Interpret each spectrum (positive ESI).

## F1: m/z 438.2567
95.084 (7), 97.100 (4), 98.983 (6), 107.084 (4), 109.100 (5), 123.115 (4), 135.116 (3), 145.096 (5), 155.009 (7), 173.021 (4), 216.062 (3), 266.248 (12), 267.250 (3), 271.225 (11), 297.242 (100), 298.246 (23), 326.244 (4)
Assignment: LPE 15:1, C20H40NO7P, [M+H]+; lysophosphatidylethanolamine by its class-specific fragments. Retention time: 9.2 min.

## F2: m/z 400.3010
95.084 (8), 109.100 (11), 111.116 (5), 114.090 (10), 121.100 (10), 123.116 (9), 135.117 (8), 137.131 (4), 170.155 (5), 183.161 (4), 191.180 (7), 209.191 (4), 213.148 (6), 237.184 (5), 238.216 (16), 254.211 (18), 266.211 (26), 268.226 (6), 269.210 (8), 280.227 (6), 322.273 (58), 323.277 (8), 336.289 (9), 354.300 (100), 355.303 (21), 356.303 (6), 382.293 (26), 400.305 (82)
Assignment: Ion C22H42NO5+, likely [M+H]+ of C22H41NO5; structure open. Class: Carboxylic acids and derivatives. Estimated probability 0.94. Retention time: 9.2 min.

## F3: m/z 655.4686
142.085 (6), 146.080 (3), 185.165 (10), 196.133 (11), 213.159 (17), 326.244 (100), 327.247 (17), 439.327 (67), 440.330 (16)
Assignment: Ion C33H63N6O7+, likely [M+H]+ of C33H62N6O7; structure open. Class: Carboxylic acids and derivatives. Estimated probability 0.96. Retention time: 6.3 min.

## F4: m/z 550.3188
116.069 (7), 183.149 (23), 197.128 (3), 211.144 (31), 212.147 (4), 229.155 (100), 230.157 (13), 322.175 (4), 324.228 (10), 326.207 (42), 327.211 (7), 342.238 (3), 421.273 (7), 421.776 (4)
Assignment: Ion C27H44N5O7+, likely [M+H]+ of C27H43N5O7; structure open. Estimated probability 0.96. Retention time: 6.0 min.

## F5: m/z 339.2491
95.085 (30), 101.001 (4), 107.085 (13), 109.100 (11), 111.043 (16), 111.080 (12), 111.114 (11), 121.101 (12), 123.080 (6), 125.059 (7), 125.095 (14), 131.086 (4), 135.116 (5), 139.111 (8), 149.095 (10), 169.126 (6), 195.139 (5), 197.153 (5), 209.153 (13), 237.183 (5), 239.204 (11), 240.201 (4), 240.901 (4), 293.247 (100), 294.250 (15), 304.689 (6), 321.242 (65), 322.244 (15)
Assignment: Ion C20H35O4+, likely [M+H]+ of C20H34O4; structure open. Estimated probability 0.96. Retention time: 10.1 min.

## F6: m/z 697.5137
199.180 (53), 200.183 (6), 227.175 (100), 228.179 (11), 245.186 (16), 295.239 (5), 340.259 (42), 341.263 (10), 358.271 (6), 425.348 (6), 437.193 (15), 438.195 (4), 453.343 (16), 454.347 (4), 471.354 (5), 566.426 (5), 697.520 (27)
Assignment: Ion C36H69N6O7+, likely [M+H]+ of C36H68N6O7; structure open. Class: Carboxylic acids and derivatives. Estimated probability 0.93. Retention time: 8.7 min.
Candidates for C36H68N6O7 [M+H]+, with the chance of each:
  CC(C)CC(N)C(=O)NC(CC(C)C)C(=O)NC(CC(C)C)C(=O)NC(CC(C)C)C(=O)NC(CC(C)C)C(=O)NC(CC(C)C)C(=O)O, p=33%
  not listed, p=67%

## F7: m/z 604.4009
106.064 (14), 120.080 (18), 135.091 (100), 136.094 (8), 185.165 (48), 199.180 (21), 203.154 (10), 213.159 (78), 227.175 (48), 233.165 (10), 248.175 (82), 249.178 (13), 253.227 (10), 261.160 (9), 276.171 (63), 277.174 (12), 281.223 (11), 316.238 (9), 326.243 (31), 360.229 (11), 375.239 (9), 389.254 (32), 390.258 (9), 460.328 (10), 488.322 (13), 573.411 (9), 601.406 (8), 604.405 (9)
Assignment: Fragment formulas: 248.175 C14H22N3O+, 135.091 C8H11N2+. Ion C32H54N5O6+, likely [M+H]+ of C32H53N5O6; structure open. Estimated probability 0.96. Retention time: 7.9 min.

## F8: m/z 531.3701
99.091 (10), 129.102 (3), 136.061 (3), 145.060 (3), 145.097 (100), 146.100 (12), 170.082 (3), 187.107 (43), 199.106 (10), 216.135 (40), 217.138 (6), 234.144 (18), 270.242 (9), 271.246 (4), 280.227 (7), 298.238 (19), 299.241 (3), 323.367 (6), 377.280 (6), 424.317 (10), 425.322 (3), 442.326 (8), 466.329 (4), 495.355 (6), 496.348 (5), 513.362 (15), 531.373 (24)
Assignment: Ion C26H51N4O7+, likely [M+H]+ of C26H50N4O7; structure open. Estimated probability 0.93. Retention time: 8.2 min.

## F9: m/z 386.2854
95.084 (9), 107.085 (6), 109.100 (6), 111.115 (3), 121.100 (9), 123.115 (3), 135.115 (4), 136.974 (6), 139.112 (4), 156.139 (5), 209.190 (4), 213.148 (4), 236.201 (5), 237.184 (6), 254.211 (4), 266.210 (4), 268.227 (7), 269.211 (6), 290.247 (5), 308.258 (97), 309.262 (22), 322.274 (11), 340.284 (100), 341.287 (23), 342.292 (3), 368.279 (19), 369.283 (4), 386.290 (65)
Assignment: Peaks explained: 368.279 C21H38NO4+, 340.284 C20H38NO3+, 322.274 C20H36NO2+, 308.258 C19H34NO2+, 121.100 C9H13+, 95.084 C7H11+. Ion C21H40NO5+, likely [M+H]+ of C21H39NO5; structure open. Estimated probability 0.87. Retention time: 9.2 min.

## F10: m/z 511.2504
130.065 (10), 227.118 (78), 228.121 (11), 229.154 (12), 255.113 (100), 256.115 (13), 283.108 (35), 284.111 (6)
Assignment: Ion C27H35N4O6+, likely [M+H]+ of C27H34N4O6; structure open. Estimated probability 0.96. Retention time: 6.7 min.

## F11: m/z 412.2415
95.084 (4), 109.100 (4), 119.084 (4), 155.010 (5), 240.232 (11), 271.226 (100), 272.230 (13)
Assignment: Level 3: LPE 13:0 | C18H38NO7P | [M+H]+. Retention time: 8.9 min.

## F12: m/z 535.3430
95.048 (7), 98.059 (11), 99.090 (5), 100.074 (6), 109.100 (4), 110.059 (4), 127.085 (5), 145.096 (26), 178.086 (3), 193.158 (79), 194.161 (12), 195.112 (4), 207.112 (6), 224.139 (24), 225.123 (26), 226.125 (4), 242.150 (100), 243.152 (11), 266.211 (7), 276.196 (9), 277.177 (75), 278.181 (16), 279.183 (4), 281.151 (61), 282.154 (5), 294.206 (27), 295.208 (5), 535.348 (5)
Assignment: Fragments: 225.123 C11H17N2O3+, 224.139 C11H18N3O2+, 193.158 C13H21O+, 145.096 C6H13N2O2+, 98.059 C5H8NO+, 95.048 C6H7O+. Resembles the [M+H]+ spectrum of *N=C(C(=O)NC1CC(O)CCNC(=O)C=CC(C)NC1=O)C(C)O with * = one 12:1 acyl chain (m/z 521.3334); the precursor differs by +CH2. Formula C28H46N4O6, [M+H]+. Likely change: one more CH2 (methylated form or homolog). The scaffold is a hypothesis. Retention time: 8.8 min.

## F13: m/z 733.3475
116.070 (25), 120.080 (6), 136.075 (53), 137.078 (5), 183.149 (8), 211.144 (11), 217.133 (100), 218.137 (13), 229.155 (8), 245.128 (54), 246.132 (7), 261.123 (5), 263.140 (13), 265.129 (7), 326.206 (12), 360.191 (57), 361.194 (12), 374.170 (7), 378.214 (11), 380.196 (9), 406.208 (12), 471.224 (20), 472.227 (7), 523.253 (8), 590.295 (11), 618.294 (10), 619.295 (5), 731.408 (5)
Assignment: Ion C38H49N6O9+, likely [M+H]+ of C38H48N6O9; structure open. Estimated probability 0.98. Retention time: 6.1 min.

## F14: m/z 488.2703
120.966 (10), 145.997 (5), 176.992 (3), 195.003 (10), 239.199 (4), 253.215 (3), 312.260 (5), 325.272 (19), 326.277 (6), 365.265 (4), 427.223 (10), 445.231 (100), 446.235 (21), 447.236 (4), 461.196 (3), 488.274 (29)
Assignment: Assigned ions: 445.231 C20H39NaO7P+, 427.223 C20H37NaO6P+, 145.997 C2H6NNaO3P+. Ion C22H44NNaO7P+, likely [M+Na]+ of C22H44NO7P; structure open. Class: Glycerophospholipids. Estimated probability 0.96. Retention time: 10.5 min.

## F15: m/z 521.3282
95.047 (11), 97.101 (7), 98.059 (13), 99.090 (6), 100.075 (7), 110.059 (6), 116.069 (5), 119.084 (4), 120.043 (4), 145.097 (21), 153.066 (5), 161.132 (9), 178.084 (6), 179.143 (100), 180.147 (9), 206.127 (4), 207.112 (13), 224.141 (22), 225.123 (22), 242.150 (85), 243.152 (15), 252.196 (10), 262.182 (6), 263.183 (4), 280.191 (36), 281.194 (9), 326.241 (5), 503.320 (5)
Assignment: Main product ions: 280.191 C16H26NO3+, 207.112 C11H15N2O2+, 179.143 C12H19O+, 145.097 C6H13N2O2+. Lipid *N=C(C(=O)NC1CC(O)CCNC(=O)C=CC(C)NC1=O)C(C)O with * = one 12:1 acyl chain (C27H44N4O6, [M+H]+), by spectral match. Retention time: 8.4 min.

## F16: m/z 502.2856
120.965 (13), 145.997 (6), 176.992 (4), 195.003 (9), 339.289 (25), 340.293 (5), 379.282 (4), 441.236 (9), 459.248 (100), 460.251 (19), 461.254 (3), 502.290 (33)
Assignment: Main product ions: 459.248 C21H41NaO7P+, 441.236 C21H39NaO6P+. Lipid LPE 18:1 (C23H46NO7P, [M+Na]+), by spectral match. Compound class: lysophosphatidylethanolamine. Retention time: 10.8 min.

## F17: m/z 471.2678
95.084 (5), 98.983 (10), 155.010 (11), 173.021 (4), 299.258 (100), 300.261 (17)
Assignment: Lipid LPG 15:0 (C21H43O9P, [M+H]+); chains and positions are not fixed. Estimated probability 0.96. Retention time: 10.7 min.

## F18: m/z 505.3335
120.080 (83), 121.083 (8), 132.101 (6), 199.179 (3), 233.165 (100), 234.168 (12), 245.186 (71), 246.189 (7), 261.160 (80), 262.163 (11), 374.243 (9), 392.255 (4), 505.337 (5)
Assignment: Fragment formulas: 233.165 C14H21N2O+, 120.080 C8H10N+. Ion C27H45N4O5+, likely [M+H]+ of C27H44N4O5; structure open. Class: Polypeptides. Estimated probability 0.97. Retention time: 7.2 min.

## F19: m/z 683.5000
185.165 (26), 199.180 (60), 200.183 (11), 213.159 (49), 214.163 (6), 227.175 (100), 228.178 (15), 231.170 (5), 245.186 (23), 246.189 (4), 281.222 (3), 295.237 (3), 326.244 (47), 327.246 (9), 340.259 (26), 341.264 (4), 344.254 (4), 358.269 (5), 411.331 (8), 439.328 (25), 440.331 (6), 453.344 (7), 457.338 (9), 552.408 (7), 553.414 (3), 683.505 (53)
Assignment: Fragments: 227.175 C12H23N2O2+, 213.159 C11H21N2O2+, 199.180 C11H23N2O+, 185.165 C10H21N2O+. Ion C35H67N6O7+, likely [M+H]+ of C35H66N6O7; structure open. Estimated probability 0.99. Retention time: 8.4 min.

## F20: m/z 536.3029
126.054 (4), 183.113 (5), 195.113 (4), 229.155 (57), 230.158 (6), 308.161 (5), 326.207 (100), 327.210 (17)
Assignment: Ion C26H42N5O7+, likely [M+H]+ of C26H41N5O7; structure open. Class: Polypeptides. Estimated probability 1.00. Retention time: 6.1 min.
Candidates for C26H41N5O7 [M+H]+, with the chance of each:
  CCC(C)C(NC(=O)C1CCCN1C(=O)C1CCCN1C(=O)C(NC(=O)C1CCC(=O)N1)C(C)C)C(=O)O (in silico), p=10%
  CC(C)CC(NC(=O)C1CCCN1C(=O)C1CCCN1C(=O)C(NC(=O)C1CCC(=O)N1)C(C)C)C(=O)O (in silico), p=6%
  not listed, p=84%

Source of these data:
Source: Photorhabdus or Xenorhabdus
Acquired on: impact
Study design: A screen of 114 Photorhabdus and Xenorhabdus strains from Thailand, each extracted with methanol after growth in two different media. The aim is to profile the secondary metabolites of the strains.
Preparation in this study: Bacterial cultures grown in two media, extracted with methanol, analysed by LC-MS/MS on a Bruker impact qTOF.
Method: Bruker impact qTOF LC-MS/MS
Extract: methanol
Material: bacterial culture extract
Project: PhotoXeno Thai screen
